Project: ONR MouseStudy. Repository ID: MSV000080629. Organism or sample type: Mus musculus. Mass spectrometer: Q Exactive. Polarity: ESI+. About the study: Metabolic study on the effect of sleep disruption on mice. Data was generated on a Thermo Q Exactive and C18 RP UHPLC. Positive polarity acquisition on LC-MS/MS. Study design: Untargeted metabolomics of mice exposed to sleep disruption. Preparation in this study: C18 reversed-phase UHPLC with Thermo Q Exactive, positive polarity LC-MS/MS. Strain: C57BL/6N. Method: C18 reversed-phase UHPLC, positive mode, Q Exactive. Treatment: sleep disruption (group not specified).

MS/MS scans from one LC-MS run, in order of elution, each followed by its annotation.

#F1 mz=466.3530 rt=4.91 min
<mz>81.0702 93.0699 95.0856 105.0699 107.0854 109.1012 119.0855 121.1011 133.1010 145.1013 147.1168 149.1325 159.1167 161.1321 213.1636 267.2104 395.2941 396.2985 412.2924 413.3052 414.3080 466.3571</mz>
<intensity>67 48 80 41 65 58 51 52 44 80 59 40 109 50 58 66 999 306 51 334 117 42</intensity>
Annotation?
Ion C27H48NO5+, likely [M+NH4]+ of C27H44O5; structure open. Likely class: Steroids and steroid derivatives.
Peak formulas, by exact mass: 81.0702 = C6H9+; 93.0699 = C7H9+; 95.0856 = C7H11+; 105.0699 = C8H9+; 107.0854 = C8H11+; 109.1012 = C8H13+; 119.0855 = C9H11+; 121.1011 = C9H13+; 133.1010 = C10H13+; 145.1013 = C11H13+; 147.1168 = C11H15+; 149.1325 = C11H17+; 159.1167 = C12H15+; 161.1321 = C12H17+; 213.1636 = C16H21+; 395.2941 = C27H39O2+; 413.3052 = C27H41O3+; 466.3571 = C27H48NO5+ (precursor)
Structure candidates for C27H44O5 [M+NH4]+, most likely first: CC(=CCCC(C)C1CCC2C3C(O)CC4CC(O)CCC4(C)C3CC(O)C12C)C(=O)O: 0.16; C=CCC1C(O)C2C(CC(O)C3(C)C(C(C)CCC(=O)O)CCC23)C2(C)CCC(O)CC12: 0.07; other: 0.77

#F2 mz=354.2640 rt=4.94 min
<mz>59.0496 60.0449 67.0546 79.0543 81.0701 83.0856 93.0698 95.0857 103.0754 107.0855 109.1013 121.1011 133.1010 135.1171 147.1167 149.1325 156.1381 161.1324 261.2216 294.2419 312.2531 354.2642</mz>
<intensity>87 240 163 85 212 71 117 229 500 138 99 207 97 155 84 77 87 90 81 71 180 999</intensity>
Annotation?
Tentative composition C20H36NO4+.
Peak formulas, by exact mass: 59.0496 = C3H7O+; 67.0546 = C5H7+; 79.0543 = C6H7+; 81.0701 = C6H9+; 83.0856 = C6H11+; 93.0698 = C7H9+; 95.0857 = C7H11+; 103.0754 = C5H11O2+; 107.0855 = C8H11+; 109.1013 = C8H13+; 121.1011 = C9H13+; 133.1010 = C10H13+; 135.1171 = C10H15+; 147.1167 = C11H15+; 149.1325 = C11H17+; 156.1381 = C9H18NO+; 161.1324 = C12H17+; 261.2216 = C18H29O+; 294.2419 = C18H32NO2+; 312.2531 = C18H34NO3+; 354.2642 = C20H36NO4+ (precursor)

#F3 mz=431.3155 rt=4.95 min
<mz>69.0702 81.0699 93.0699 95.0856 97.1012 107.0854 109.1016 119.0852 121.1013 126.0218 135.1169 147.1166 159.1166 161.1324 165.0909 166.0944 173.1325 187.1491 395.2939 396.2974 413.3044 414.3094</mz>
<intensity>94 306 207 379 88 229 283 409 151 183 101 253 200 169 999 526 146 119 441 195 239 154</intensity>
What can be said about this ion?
Composition C27H43O4+; not identified further.
Peak formulas, by exact mass: 69.0702 = C5H9+; 81.0699 = C6H9+; 93.0699 = C7H9+; 95.0856 = C7H11+; 97.1012 = C7H13+; 107.0854 = C8H11+; 109.1016 = C8H13+; 119.0852 = C9H11+; 121.1013 = C9H13+; 135.1169 = C10H15+; 147.1166 = C11H15+; 159.1166 = C12H15+; 161.1324 = C12H17+; 165.0909 = C10H13O2+; 173.1325 = C13H17+; 187.1491 = C14H19+; 395.2939 = C27H39O2+; 413.3044 = C27H41O3+
